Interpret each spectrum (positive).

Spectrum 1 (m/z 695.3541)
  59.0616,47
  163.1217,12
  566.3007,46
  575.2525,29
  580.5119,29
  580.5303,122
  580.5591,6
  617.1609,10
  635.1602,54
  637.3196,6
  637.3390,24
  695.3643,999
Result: No confident match or formula. Elutes at 3.5 min.

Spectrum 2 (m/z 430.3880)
  57.0695,6
  88.1148,7
  95.0836,5
  98.0965,6 C6H12N+
  109.0984,5
  156.1391,29
  174.1483,101 C9H20NO2+
  297.2774,141 C19H37O2+
  395.3652,8
  412.3774,18 C25H50NO3+
  413.3699,10
  430.3880,999 C25H52NO4+ precursor
Result: Ion C25H52NO4+, likely [M+H]+ of C25H51NO4; structure open. Class: Fatty Acyls. Elutes at 4.3 min.
Chance of each structure for C25H51NO4 [M+H]+: CCCCCCCCCCCCCCCC(=O)OC(C)CN(CC(C)O)CC(C)O (in silico): 0.17; none of these: 0.83

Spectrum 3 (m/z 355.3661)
  97.1017,32
  303.3029,110
  321.3146,186
  338.3412,999 C22H44NO+
  355.3677,32 C22H47N2O+ precursor
Result: Best ion formula, uncertain: C22H47N2O+. Elutes at 4.5 min.

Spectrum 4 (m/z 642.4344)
  105.0701,110 C8H9+
  385.2929,60 C22H41O5+
  505.3501,70 C30H49O6+
  519.3293,31
  625.4064,999 C38H57O7+
  642.4313,498 C38H60NO7+ precursor
Result: Best ion formula, uncertain: C38H60NO7+. Elutes at 5.0 min.

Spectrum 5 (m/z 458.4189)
  137.1343,9
  156.1378,31 C9H18NO+
  174.1474,119 C9H20NO2+
  232.9786,8
  325.3087,123 C21H41O2+
  441.3965,16
  458.4179,999 C27H56NO4+ precursor
Result: Ion C27H56NO4+, likely [M+H]+ of C27H55NO4; structure open. Class: Fatty Acyls. Elutes at 5.0 min.
Chance of each structure for C27H55NO4 [M+H]+: CCCCCCCCCCCCCCCCCC(=O)OC(C)CN(CC(C)O)CC(C)O (in silico): 0.10; none of these: 0.90

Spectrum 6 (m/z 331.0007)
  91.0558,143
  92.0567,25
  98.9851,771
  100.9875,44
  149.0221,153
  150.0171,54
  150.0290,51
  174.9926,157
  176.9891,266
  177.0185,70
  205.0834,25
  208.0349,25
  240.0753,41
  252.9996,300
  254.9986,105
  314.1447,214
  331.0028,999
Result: Not annotated. Elutes at 5.1 min.

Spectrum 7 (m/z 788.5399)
  184.0696,32
  313.2342,59
  397.2867,32
  398.3016,35
  513.3500,35
  599.5009,999 C39H67O4+
  603.5296,63
  771.4879,67
  771.5207,91
Result: phosphatidylglycerol (or its isomer BMP); PG 36:4; C42H75O10P; [M+NH4]+. Elutes at 5.2 min.

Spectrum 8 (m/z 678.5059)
  184.0731,234 C5H15NO4P+
  559.1818,15
  580.5526,14
  617.1660,31
  617.1971,10
  618.1732,322
  678.5013,999 C36H73NO8P+ precursor
Result: Level 3: PC 28:0 | C36H72NO8P | [M+H]+. Only the total of carbons and double bonds is known. Elutes at 5.2 min.

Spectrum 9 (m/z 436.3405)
  57.0871,33
  149.0230,977 C8H5O3+
  261.1507,140
  271.9749,285
  279.1568,325 C16H23O4+
  391.2634,171
  391.2846,999 C24H39O4+
  419.1546,89
  419.1691,133
Result: Ion C26H46NO4+, likely [M+NH4]+ of C26H42O4; structure open. Class: Benzene and substituted derivatives. Elutes at 5.4 min.

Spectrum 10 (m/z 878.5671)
  184.0712,48
  512.2751,67
  601.5167,999 C39H69O4+
  703.4260,32
  861.5331,166
  878.5616,569
Result: Fragments are those of a phosphatidylinositol. Mass fits PI 36:3, C45H81O13P, as [M+NH4]+. Sum composition; the individual chains are not resolved. Elutes at 5.5 min.

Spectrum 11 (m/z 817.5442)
  179.1065,82 C11H15O2+
  219.1737,446 C15H23O+
  235.1703,20
  560.2496,15
  576.2612,16
  583.5032,16
  628.5261,24
  632.3329,44 C36H46N3O7+
  688.3980,86
  744.4560,117 C44H62N3O7+
  744.5344,15
  758.5454,20 C47H72N3O5+
  759.5540,21
  800.5042,39
  817.5438,999 C48H73N4O7+ precursor
Result: Ion formula C48H73N4O7+; adduct and structure open. Class: Benzene and substituted derivatives. Elutes at 5.9 min.
Chance of each structure for C48H69N3O7 [M+NH4]+: CC(C)(C)c1cc(Cn2c(=O)n(Cc3cc(C(C)(C)C)c(O)c(C(C)(C)C)c3)c(=O)n(Cc3cc(C(C)(C)C)c(O)c(C(C)(C)CO)c3)c2=O)cc(C(C)(C)C)c1O (in silico): 0.08; CC(C)(C)c1cc(Cn2c(=O)n(Cc3cc(C(C)(C)C)c(O)c(C(C)(C)C)c3)c(=O)n(Cc3cc(C(C)(C)C)c(O)c(C(C)(C)C)c3O)c2=O)cc(C(C)(C)C)c1O (in silico): 0.06; none of these: 0.86

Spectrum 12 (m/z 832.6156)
  184.0728,999 C5H15NO4P+
  603.5267,48
  653.5257,40
  732.5310,100 C43H75NO6P+
  732.5585,49
  733.5592,304
  745.4739,565
  745.5214,56
  772.5226,46
  788.5038,152
  829.8868,44
Result: Precursor ion composition C49H87NO7P+; no structure assigned. Elutes at 6.0 min.

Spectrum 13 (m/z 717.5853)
  184.0728,307 C5H15NO4P+
  602.5209,143
  616.1776,17
  717.5883,999 C40H82N2O6P+ precursor
Result: sphingomyelin; SM 35:1;O2; C40H81N2O6P; [M+H]+. Elutes at 6.0 min.

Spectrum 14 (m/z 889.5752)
  184.0709,49
  629.5469,999 C41H73O4+
  758.5651,250
  760.5740,54
  782.5646,46
  889.5786,205 C47H86O13P+ precursor
Result: Ion C47H86O13P+, likely [M+H]+ of C47H85O13P; structure open. Class: Glycerophospholipids. Elutes at 6.2 min.

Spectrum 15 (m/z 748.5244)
  184.0725,42 C5H15NO4P+
  185.0754,9
  292.2973,11
  359.2575,236 C23H35O3+
  361.2715,107 C23H37O3+
  388.2593,59 C20H39NO4P+
  390.2755,163 C20H41NO4P+
  482.2620,17
  579.5327,26 C37H71O4+
  607.5052,134
  730.5144,14 C43H73NO6P+
  748.5281,999 C43H75NO7P+ precursor
Result: Ion formula C43H75NO7P+; adduct and structure open. Class: Glycerophospholipids. Elutes at 6.4 min.

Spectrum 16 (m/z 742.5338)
  184.0732,676 C5H15NO4P+
  601.5164,999 C39H69O4+
Result: Ion formula C41H77NO8P+; adduct and structure open. Class: Glycerophospholipids. Elutes at 6.4 min.

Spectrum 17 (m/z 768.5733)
  184.0731,98
  579.5319,999 C37H71O4+
  627.5222,109
  751.5439,82 C40H80O10P+
  768.5739,733 C40H83NO10P+ precursor
Result: PG 34:0, C40H79O10P, [M+NH4]+; phosphatidylglycerol (or its isomer BMP) by its class-specific fragments. Elutes at 6.4 min.

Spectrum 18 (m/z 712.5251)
  121.1117,6
  335.2559,108 C21H35O3+
  337.2712,212 C21H37O3+
  350.2453,56
  363.2895,124 C23H39O3+
  363.3177,13
  376.2593,87 C19H39NO4P+
  378.2739,28 C19H41NO4P+
  378.3035,10
  460.2776,12
  486.2867,7
  549.4783,19
  571.5056,93 C38H67O3+
  597.4897,8
  694.5283,8
  712.5267,999 C40H75NO7P+ precursor
Result: Ion C40H75NO7P+, likely [M+H]+ of C40H74NO7P; structure open. Class: Glycerophospholipids. Elutes at 6.6 min.

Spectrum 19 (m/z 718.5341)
  184.0729,951 C5H15NO4P+
  577.5170,999 C37H69O4+
  716.2808,43
Result: Ion formula C39H77NO8P+; adduct and structure open. Class: Glycerophospholipids. Elutes at 6.8 min.

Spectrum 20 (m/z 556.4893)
  257.2079,80
  283.2268,119 C17H31O3+
  285.2392,127
  311.2565,87 C19H35O3+
  313.2730,184 C19H37O3+
  339.2875,125 C21H39O3+
  371.2260,52
  521.4564,999 C33H61O4+
  539.4615,34
  556.4894,244 C33H66NO5+ precursor
Result: Ion C33H66NO5+, likely [M+NH4]+ of C33H62O5; structure open. Class: Glycerolipids. Elutes at 6.9 min.

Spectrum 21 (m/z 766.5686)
  179.9815,12
  184.0734,35 C5H15NO4P+
  280.2947,12
  319.1935,34 C22H25NO+•
  378.2752,118 C19H41NO4P+
  389.3032,305 C25H41O3+
  443.2237,19
  512.3054,27
  581.5491,12 C37H73O4+
  611.5402,27 C41H71O3+
  625.5471,104
  707.4825,18
  723.4575,47
  723.4858,13
  749.5999,10
  766.5674,999 C44H81NO7P+ precursor
Result: Ion formula C44H81NO7P+; adduct and structure open. Class: Glycerophospholipids. Elutes at 7.3 min.

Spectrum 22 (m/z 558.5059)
  285.2417,126 C17H33O3+
  313.2729,162 C19H37O3+
  341.3033,49 C21H41O3+
  523.4686,999 C33H63O4+
  541.3975,41
  541.4791,32
  558.5093,124 C33H68NO5+ precursor
Result: Best ion formula, uncertain: C33H68NO5+. Elutes at 7.4 min.

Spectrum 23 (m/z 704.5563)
  307.3023,22
  313.2719,501 C19H37O3+
  341.3049,16
  392.2907,258 C20H43NO4P+
  436.2829,16
  563.5329,126
  704.5547,999 C39H79NO7P+ precursor
Result: Ion C39H79NO7P+, likely [M+H]+ of C39H78NO7P; structure open. Class: Glycerophospholipids. Elutes at 7.6 min.

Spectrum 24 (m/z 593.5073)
  161.1261,48
  245.2196,59
  311.2562,67 C19H35O3+
  313.2711,999 C19H37O3+
  337.2728,755 C21H37O3+
  501.4649,85 C34H61O2+
  573.6646,60
  575.4678,61
  575.4999,863 C37H67O4+
  575.5274,151
  575.5524,30
  575.5779,30
Result: Ion C37H69O5+, likely [M+H]+ of C37H68O5; structure open. Class: Glycerolipids. Elutes at 7.6 min.

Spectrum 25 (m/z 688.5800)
  131.0865,15
  215.1765,17
  295.2422,41 C22H31+
  313.2519,88 C22H33O+
  313.2727,20 C19H37O3+
  339.2900,43 C21H39O3+
  341.3044,338 C21H41O3+
  367.3286,18
  387.2903,264
  389.3031,41 C25H41O3+
  415.3259,16
  653.5452,201 C43H73O4+
  671.5588,485 C43H75O5+
  688.5869,999 C43H78NO5+ precursor
Result: Ion C43H78NO5+, likely [M+NH4]+ of C43H74O5; structure open. Class: Glycerolipids. Elutes at 8.1 min.

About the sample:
Study organism: Homo sapiens
Study: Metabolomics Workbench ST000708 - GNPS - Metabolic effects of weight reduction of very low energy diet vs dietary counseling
